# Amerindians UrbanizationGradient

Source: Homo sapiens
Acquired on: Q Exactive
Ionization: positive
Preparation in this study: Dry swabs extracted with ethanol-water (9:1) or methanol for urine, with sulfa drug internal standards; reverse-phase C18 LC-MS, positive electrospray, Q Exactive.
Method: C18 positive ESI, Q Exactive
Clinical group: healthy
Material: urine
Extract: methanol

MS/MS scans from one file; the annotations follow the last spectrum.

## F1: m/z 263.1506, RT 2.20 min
55.0548 = 13; 81.0701 = 21; 82.0654 = 27; 93.0699 = 12; 107.0856 = 12; 110.0715 = 24; 121.1013 = 25; 123.1169 = 15; 138.0663 = 263 (C6H8N3O+); 149.0963 = 21; 163.1120 = 12; 167.1072 = 14; 181.0722 = 1000 (C7H9N4O2+ loss of C6H10); 182.0759 = 38; 191.1075 = 13; 193.0722 = 302 (C8H9N4O2+ loss of C5H10); 194.0757 = 15; 211.0828 = 171; 219.0883 = 45 (C10H11N4O2+ loss of C3H8); 219.1238 = 39; 221.1048 = 12; 226.1161 = 13; 235.1192 = 151 (C11H15N4O2+ loss of C2H4); 236.1228 = 10; 245.1206 = 39; 263.1502 = 714 (C13H19N4O2+ (precursor))
## F2: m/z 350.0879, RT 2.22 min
81.0701 = 24; 85.0286 = 39; 108.0445 = 17; 116.0707 = 10; 128.0491 = 14; 130.0652 = 15; 137.1326 = 15; 146.0603 = 541 (C9H8NO+); 147.0637 = 24; 157.1223 = 12; 161.1076 = 12; 168.0657 = 33; 174.0553 = 1000 (C10H8NO2+); 175.0587 = 57; 180.0811 = 33; 182.0816 = 22; 208.0759 = 49 (C14H10NO+); 226.0504 = 28; 240.0658 = 78 (C14H10NO3+); 252.0656 = 36; 290.1499 = 11; 314.0657 = 194 (C16H12NO6+ loss of 2 H2O); 315.0678 = 15; 332.0766 = 103 (C16H14NO7+ loss of H2O); 350.0880 = 61 (C16H16NO8+ (precursor))
## F3: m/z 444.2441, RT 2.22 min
57.0341 = 60 (C3H5O+); 59.0497 = 1000 (C3H7O+); 85.0286 = 44 (C4H5O2+); 86.0966 = 29; 99.0804 = 20; 117.0911 = 432 (C6H13O2+); 120.0809 = 30; 134.0965 = 59; 135.1011 = 35; 141.0183 = 63 (C6H5O4+); 159.0289 = 64 (C6H7O5+); 162.0913 = 45 (C10H12NO+); 167.0567 = 95; 175.1331 = 92 (C9H19O3+); 179.0567 = 20; 181.0726 = 38; 193.0719 = 24; 193.1441 = 26; 235.1076 = 37; 239.1393 = 26; 249.1350 = 99 (C11H21O6+); 250.1379 = 29; 251.1855 = 647 (C12H27O5+); 252.1890 = 30; 263.1501 = 62 (C12H23O6+); 267.1170 = 21; 268.1546 = 21; 269.1371 = 30
## F4: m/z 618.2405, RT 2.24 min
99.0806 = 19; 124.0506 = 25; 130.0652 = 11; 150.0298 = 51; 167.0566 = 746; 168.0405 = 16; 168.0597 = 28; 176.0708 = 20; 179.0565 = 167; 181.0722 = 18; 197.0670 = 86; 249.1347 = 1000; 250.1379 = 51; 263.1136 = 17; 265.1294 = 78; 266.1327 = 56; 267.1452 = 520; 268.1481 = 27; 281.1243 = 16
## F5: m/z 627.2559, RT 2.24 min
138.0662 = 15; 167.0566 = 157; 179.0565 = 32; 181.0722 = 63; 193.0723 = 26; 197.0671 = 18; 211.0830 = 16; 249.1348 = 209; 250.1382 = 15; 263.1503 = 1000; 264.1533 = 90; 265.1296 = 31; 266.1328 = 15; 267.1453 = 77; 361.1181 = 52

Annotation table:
F1 (263.1506): The ion is C13H19N4O2+.
Possible structures (probability): Lisofylline, CC(O)CCCCn1c(=O)c2c(ncn2C)n(C)c1=O as [M+H-H2O]+: 0.30; 1-[(E)-hex-4-enyl]-3,7-dimethylpurine-2,6-dione, CC=CCCCn1c(=O)c2c(ncn2C)n(C)c1=O as [M+H]+ (in silico): 0.07; none of these: 0.63
F2 (350.0879): Likely formula C16H15NO8 ([M+H]+, ion C16H16NO8+).
F3 (444.2441): Likely formula C18H34O11 ([M+NH4]+, ion C18H38NO11+).
F4 (618.2405): Not annotated.
F5 (627.2559): Unknown.
